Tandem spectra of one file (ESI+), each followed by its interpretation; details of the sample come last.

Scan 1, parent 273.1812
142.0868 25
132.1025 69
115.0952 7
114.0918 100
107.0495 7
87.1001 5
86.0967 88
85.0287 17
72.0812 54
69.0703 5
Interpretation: The ion is C13H25N2O4+. It comes off at 2.9 min.
Annotated peaks: 142.0868 C7H12NO2+; 132.1025 C6H14NO2+; 114.0918 C6H12NO+; 107.0495 C7H7O+; 86.0967 C5H12N+; 85.0287 C4H5O2+; 72.0812 C4H10N+; 69.0703 C5H9+

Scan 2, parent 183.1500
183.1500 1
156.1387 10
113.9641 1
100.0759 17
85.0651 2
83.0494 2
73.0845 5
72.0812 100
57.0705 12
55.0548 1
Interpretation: The ion is C10H19N2O+. It comes off at 2.9 min.
Annotated peaks: 183.1500 C10H19N2O+ precursor; 156.1387 C9H18NO+ loss of HCN; 100.0759 C5H10NO+ loss of C5H9N; 72.0812 C4H10N+; 57.0705 C4H9+

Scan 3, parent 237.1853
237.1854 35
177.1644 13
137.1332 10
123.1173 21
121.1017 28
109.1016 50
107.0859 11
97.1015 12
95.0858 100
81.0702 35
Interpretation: C15H25O2+; most likely C15H24O2 as [M+H]+. No structure assigned. It comes off at 2.9 min.
Annotated peaks: 237.1854 C15H25O2+ precursor; 177.1644 C13H21+ loss of C2H4O2; 137.1332 C10H17+; 123.1173 C9H15+; 121.1017 C9H13+; 109.1016 C8H13+; 107.0859 C8H11+; 97.1015 C7H13+; 95.0858 C7H11+; 81.0702 C6H9+

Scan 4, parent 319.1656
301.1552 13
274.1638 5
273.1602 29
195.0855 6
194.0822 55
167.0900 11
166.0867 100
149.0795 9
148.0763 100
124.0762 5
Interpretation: C17H23N2O4+; most likely C17H22N2O4 as [M+H]+. No structure assigned. It comes off at 2.9 min.
Annotated peaks: 301.1552 C17H21N2O3+ loss of H2O; 273.1602 C16H21N2O2+ loss of CH2O2; 194.0822 C10H12NO3+; 166.0867 C9H12NO2+; 148.0763 C9H10NO+; 124.0762 C7H10NO+

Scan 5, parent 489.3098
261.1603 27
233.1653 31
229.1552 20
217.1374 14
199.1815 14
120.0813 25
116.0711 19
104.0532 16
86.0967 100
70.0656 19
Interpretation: The ion is C26H41N4O5+. Class: Polypeptides. It comes off at 2.9 min.
Annotated peaks: 261.1603 C15H21N2O2+; 233.1653 C14H21N2O+; 229.1552 C11H21N2O3+; 199.1815 C11H23N2O+; 120.0813 C8H10N+; 116.0711 C5H10NO2+; 86.0967 C5H12N+; 70.0656 C4H8N+

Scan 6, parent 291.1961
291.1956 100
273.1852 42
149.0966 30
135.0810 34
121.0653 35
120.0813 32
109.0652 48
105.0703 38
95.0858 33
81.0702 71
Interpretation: The ion is best explained as C18H27O3+. It comes off at 2.9 min.
Annotated peaks: 291.1956 C18H27O3+ precursor; 273.1852 C18H25O2+ loss of H2O; 149.0966 C10H13O+; 135.0810 C9H11O+; 121.0653 C8H9O+; 109.0652 C7H9O+; 105.0703 C8H9+; 95.0858 C7H11+; 81.0702 C6H9+

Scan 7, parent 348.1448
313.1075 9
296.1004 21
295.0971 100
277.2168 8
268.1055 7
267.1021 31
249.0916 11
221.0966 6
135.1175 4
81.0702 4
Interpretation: C18H22NO6+; most likely C18H18O6 as [M+NH4]+. No structure assigned. It comes off at 2.9 min.
Annotated peaks: 313.1075 C18H17O5+ loss of H2O + NH3; 295.0971 C18H15O4+ loss of 2 H2O + NH3; 267.1021 C17H15O3+ loss of CH7NO3; 249.0916 C17H13O2+ loss of CH9NO4; 221.0966 C16H13O+; 135.1175 C10H15+; 81.0702 C6H9+
Chance of each structure for C18H18O6 [M+NH4]+: O=C(O)CCc1ccc(O)c(-c2cc(CCC(=O)O)ccc2O)c1: 21%; 2,2-bis(3-hydroxyphenyl)hexanedioic acid, O=C(O)CCCC(C(=O)O)(c1cccc(O)c1)c1cccc(O)c1: 5%; none of these: 74%

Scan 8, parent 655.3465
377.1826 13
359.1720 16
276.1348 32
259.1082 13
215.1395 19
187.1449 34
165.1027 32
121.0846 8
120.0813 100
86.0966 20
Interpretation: C33H47N6O8+; most likely C33H46N6O8 as [M+H]+. No structure assigned. Class: Carboxylic acids and derivatives. It comes off at 2.9 min.
Annotated peaks: 377.1826 C18H25N4O5+; 276.1348 C14H18N3O3+; 259.1082 C14H15N2O3+; 215.1395 C10H19N2O3+; 187.1449 C9H19N2O2+; 165.1027 C9H13N2O+; 120.0813 C8H10N+; 86.0966 C5H12N+

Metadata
Sample origin: Mus musculus
MS platform: Q-Exactive
Run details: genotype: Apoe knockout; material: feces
Data set: ApoEKO IHC mousegut
MassIVE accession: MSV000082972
